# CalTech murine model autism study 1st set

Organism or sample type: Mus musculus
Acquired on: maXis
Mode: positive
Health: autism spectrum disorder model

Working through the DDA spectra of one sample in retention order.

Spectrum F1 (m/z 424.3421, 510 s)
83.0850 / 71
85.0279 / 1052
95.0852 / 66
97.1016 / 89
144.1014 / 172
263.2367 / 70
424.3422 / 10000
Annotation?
Peaks explained: 144.1014 C7H14NO2+, 97.1016 C7H13+, 85.0279 C4H5O2+, 83.0850 C6H11+. Composition C25H46NO4+; not identified further. Likely class: Fatty Acyls. Confidence 1.00.

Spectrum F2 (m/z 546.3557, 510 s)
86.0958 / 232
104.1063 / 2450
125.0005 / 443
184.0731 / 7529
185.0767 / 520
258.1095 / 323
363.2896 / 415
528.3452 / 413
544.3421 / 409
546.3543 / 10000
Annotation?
Assigned ions: 184.0731 C5H15NO4P+, 104.1063 C5H14NO+. [M+H]+ of LPC 20:3, C28H52NO7P (rule-based lipid annotation).

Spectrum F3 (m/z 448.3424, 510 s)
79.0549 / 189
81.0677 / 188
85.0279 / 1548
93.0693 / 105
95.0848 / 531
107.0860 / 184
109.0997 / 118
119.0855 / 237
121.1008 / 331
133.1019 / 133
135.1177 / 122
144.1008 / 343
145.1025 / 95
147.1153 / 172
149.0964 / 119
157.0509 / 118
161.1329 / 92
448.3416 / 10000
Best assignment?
Fragment formulas: 144.1008 C7H14NO2+, 95.0848 C7H11+, 85.0279 C4H5O2+. Lipid: CAR 20:4 (C27H45NO4, [M+H]+).

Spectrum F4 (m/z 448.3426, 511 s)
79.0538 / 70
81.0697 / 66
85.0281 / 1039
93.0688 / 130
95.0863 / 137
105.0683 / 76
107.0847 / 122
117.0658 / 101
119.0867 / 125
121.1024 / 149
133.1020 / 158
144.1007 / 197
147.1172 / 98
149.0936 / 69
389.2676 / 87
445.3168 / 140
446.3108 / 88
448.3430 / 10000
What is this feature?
Peaks explained: 144.1007 C7H14NO2+, 95.0863 C7H11+, 85.0281 C4H5O2+. Level 3: CAR 20:4 | C27H45NO4 | [M+H]+.

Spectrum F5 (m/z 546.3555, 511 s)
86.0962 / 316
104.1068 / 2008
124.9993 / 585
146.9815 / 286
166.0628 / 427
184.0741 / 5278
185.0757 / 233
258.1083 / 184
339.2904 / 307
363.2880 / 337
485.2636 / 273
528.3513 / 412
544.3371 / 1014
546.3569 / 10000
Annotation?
Assigned ions: 184.0741 C12H10NO+, 124.9993 C2H6O4P+, 104.1068 C5H14NO+. Likely formula C28H52NO7P ([M+H]+, ion C28H53NO7P+). Likely class: Glycerophospholipids. Confidence 0.97.

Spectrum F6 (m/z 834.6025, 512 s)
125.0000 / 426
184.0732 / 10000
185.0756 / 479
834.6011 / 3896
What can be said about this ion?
Fragment formulas: 184.0732 C5H15NO4P+, 125.0000 C2H6O4P+. Level 3: PC 40:6 | C48H84NO8P | [M+H]+.

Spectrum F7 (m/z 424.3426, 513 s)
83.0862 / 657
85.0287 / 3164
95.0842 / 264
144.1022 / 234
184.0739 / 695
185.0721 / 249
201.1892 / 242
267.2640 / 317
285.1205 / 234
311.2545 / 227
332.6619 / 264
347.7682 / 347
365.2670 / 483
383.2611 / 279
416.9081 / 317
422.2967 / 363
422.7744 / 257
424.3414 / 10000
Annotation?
Fragments: 365.2670 C22H37O4+, 95.0842 C7H11+, 85.0287 C4H5O2+, 83.0862 C6H11+. Lipid: CAR 18:2 (C25H45NO4, [M+H]+). The chain is known only by its carbons and double bonds.

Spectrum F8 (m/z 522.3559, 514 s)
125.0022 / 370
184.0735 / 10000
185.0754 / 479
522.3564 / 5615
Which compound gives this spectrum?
Composition C26H53NO7P+; not identified further. Likely class: Glycerophospholipids. Confidence 1.00.

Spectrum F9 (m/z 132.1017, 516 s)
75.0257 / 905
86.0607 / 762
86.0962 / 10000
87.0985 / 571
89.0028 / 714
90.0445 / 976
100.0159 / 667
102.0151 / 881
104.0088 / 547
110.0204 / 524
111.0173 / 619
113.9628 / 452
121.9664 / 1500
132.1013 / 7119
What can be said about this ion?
Fragment formulas: 86.0962 C5H12N+, 86.0607 C4H8NO+. Likely formula C6H13NO2 ([M+H]+, ion C6H14NO2+). Likely class: Carboxylic acids and derivatives. Confidence 0.95.
Candidates for C6H13NO2 [M+H]+, with the chance of each: Leucine, CC(C)CC(N)C(=O)O: 0.13; Isoleucine, CCC(C)C(N)C(=O)O: 0.04; other: 0.83

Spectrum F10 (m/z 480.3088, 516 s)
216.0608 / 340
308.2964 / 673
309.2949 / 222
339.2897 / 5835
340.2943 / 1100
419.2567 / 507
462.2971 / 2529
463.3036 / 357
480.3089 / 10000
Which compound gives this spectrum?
Main product ions: 462.2971 C23H45NO6P+, 419.2567 C21H40O6P+, 339.2897 C21H39O3+. lysophosphatidylethanolamine; LPE 18:1; C23H46NO7P; [M+H]+.

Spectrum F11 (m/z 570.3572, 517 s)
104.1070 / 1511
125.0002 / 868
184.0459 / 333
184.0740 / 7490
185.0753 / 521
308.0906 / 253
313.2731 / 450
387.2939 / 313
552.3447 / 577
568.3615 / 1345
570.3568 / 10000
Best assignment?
Main product ions: 184.0740 C12H10NO+, 104.1070 C5H14NO+. Lipid: LPC 22:5 (C30H52NO7P, [M+H]+). The chain is known only by its carbons and double bonds.

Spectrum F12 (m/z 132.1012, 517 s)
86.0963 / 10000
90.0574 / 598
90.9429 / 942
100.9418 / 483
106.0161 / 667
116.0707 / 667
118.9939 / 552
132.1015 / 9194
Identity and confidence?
Assigned ions: 116.0707 C5H10NO2+, 86.0963 C5H12N+. Likely formula C6H13NO2 ([M+H]+, ion C6H14NO2+). Likely class: Carboxylic acids and derivatives. Confidence 0.99.
Candidates for C6H13NO2 [M+H]+, with the chance of each: Isoleucine, CCC(C)C(N)C(=O)O: 0.20; Leucine, CC(C)CC(N)C(=O)O: 0.05; other: 0.75

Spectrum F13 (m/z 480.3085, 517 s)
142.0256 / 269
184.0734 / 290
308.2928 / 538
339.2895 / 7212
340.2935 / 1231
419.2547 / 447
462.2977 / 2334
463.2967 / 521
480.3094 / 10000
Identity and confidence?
Fragments: 462.2977 C23H45NO6P+, 339.2895 C21H39O3+. lysophosphatidylethanolamine; LPE 18:1; C23H46NO7P; [M+H]+.

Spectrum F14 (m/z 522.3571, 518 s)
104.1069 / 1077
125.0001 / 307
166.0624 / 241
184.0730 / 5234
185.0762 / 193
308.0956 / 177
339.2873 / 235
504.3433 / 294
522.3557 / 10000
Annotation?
Fragments: 184.0730 C5H15NO4P+, 125.0001 C2H6O4P+, 104.1069 C5H14NO+. lysophosphatidylcholine; LPC 18:1; C26H52NO7P; [M+H]+.

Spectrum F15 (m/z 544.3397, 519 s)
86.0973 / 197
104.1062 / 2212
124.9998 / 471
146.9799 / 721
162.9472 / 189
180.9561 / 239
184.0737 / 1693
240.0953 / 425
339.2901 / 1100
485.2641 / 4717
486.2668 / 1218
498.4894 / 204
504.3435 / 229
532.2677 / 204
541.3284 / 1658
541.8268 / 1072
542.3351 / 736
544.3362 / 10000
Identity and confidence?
Likely formula C26H52NO7P ([M+Na]+, ion C26H52NNaO7P+). Likely class: Glycerophospholipids. Confidence 0.94.

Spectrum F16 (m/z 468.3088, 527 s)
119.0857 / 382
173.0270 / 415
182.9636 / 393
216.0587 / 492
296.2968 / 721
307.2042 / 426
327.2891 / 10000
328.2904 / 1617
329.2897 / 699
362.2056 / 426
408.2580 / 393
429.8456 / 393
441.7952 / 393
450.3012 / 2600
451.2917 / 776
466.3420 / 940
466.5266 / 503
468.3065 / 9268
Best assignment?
Fragments: 327.2891 C20H39O3+, 307.2042 C15H32O4P+. lysophosphatidylethanolamine; LPE 17:0; C22H46NO7P; [M+H]+. The spectrum gives chain length, not branching or attachment site.

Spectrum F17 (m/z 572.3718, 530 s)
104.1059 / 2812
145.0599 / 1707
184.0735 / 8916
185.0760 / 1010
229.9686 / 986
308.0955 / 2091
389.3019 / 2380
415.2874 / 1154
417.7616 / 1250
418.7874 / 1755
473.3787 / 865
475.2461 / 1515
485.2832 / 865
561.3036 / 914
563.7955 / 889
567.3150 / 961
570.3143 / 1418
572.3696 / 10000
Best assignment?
Lipid: LPC 22:4 (C30H54NO7P, [M+H]+).

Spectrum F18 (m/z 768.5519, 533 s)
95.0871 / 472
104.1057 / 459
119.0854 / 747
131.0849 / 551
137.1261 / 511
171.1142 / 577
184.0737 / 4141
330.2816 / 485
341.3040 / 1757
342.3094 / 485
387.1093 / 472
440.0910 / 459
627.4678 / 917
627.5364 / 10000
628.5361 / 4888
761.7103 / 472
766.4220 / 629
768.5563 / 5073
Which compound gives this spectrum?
Peaks explained: 627.5364 C41H71O4+, 341.3040 C21H41O3+, 184.0737 C5H15NO4P+, 131.0849 C10H11+, 119.0854 C9H11+, 104.1057 C5H14NO+. Composition C43H79NO8P+; not identified further. Likely class: Glycerophospholipids. Confidence 0.99.

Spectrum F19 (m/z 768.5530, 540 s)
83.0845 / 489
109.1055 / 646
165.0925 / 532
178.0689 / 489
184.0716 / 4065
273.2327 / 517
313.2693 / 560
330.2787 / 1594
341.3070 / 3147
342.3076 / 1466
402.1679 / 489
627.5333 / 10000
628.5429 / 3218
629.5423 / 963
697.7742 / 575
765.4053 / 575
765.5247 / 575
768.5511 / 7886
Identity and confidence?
Main product ions: 628.5429 C37H75NO4P+, 627.5333 C41H71O4+, 330.2787 C22H36NO+, 184.0716 C5H15NO4P+, 83.0845 C6H11+. Composition C43H79NO8P+; not identified further. Likely class: Glycerophospholipids. Confidence 0.99.

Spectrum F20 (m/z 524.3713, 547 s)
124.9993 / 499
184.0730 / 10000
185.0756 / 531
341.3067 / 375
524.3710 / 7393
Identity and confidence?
Composition C26H55NO7P+; not identified further. Likely class: Glycerophospholipids. Confidence 1.00.

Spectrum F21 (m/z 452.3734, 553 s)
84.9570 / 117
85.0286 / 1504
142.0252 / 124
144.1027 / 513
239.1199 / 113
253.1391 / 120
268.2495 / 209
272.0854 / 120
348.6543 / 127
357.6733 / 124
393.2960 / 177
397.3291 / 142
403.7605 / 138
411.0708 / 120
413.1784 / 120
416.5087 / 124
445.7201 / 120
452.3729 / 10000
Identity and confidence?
acylcarnitine; CAR 20:2; C27H49NO4; [M+H]+. The chain is known only by its carbons and double bonds.

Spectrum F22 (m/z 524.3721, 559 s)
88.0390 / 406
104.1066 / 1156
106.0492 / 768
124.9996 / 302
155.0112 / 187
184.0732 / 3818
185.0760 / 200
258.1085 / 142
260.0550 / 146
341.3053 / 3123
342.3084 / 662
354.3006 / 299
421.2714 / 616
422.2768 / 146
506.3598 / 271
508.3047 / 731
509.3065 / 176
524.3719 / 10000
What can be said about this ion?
Fragments: 421.2714 C21H42O6P+, 341.3053 C21H41O3+, 184.0732 C5H15NO4P+, 106.0492 C3H8NO3+, 104.1066 C5H14NO+, 88.0390 C3H6NO2+. Lipid: LPC 18:0 (C26H54NO7P, [M+H]+).

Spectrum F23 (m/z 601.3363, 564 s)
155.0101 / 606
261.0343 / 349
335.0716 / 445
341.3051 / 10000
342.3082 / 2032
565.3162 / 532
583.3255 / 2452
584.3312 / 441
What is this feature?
Peaks explained: 583.3255 C27H52O11P+, 341.3051 C21H41O3+. Lipid LPI 18:0 (C27H53O12P, [M+H]+); chains and positions are not fixed. Confidence 0.94.

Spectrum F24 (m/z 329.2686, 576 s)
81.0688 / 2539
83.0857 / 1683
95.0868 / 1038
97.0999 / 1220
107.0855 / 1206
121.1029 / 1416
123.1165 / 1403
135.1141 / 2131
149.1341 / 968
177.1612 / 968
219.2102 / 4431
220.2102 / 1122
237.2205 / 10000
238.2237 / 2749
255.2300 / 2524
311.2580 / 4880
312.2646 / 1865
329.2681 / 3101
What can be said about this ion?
Main product ions: 311.2580 C19H35O3+, 255.2300 C16H31O2+, 237.2205 C16H29O+, 219.2102 C16H27+, 83.0857 C6H11+, 81.0688 C6H9+. Composition C19H37O4+; not identified further. Confidence 1.00.

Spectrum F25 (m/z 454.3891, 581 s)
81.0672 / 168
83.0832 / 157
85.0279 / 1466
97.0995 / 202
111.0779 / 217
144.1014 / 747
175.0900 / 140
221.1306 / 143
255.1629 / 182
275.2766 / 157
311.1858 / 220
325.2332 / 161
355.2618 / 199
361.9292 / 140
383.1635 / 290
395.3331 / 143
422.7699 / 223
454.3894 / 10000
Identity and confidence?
Main product ions: 144.1014 C7H14NO2+, 85.0279 C4H5O2+. Composition C27H52NO4+; not identified further. Likely class: Fatty Acyls. Confidence 0.96.

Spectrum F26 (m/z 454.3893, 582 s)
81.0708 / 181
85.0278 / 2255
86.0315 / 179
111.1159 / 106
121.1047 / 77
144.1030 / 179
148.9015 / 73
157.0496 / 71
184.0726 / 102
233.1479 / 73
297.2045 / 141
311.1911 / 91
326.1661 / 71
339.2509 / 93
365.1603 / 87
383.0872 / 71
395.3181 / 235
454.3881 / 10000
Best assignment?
Main product ions: 339.2509 C20H35O4+, 297.2045 C17H29O4+, 111.1159 C8H15+, 85.0278 C4H5O2+. Composition C27H52NO4+; not identified further. Likely class: Fatty Acyls. Confidence 0.99.

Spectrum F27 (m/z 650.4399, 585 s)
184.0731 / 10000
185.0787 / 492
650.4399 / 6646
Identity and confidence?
Composition C33H65NO9P+; not identified further. Likely class: Glycerophospholipids. Confidence 1.00.

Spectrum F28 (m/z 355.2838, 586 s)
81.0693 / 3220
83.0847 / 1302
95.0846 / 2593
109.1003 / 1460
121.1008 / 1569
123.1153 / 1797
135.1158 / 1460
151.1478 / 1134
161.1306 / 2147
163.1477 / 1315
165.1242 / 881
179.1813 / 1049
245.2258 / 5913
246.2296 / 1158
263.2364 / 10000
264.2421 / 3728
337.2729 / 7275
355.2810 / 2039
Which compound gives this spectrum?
Main product ions: 337.2729 C21H37O3+, 263.2364 C18H31O+, 245.2258 C18H29+, 81.0693 C6H9+. [M+H]+ of C21H38O4. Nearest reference: MG 18:2; the fit is partial. (monoacylglycerol)

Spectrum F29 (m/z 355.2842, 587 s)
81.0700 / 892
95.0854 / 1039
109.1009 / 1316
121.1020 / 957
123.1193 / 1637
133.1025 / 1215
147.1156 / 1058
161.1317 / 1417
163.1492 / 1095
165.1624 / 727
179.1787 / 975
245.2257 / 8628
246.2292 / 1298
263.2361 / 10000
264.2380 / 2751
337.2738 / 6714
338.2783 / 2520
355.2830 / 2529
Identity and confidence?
Fragments: 263.2361 C18H31O+, 245.2257 C18H29+. Likely formula C21H38O4 ([M+H]+, ion C21H39O4+). Likely class: Fatty Acyls. Confidence 0.97.
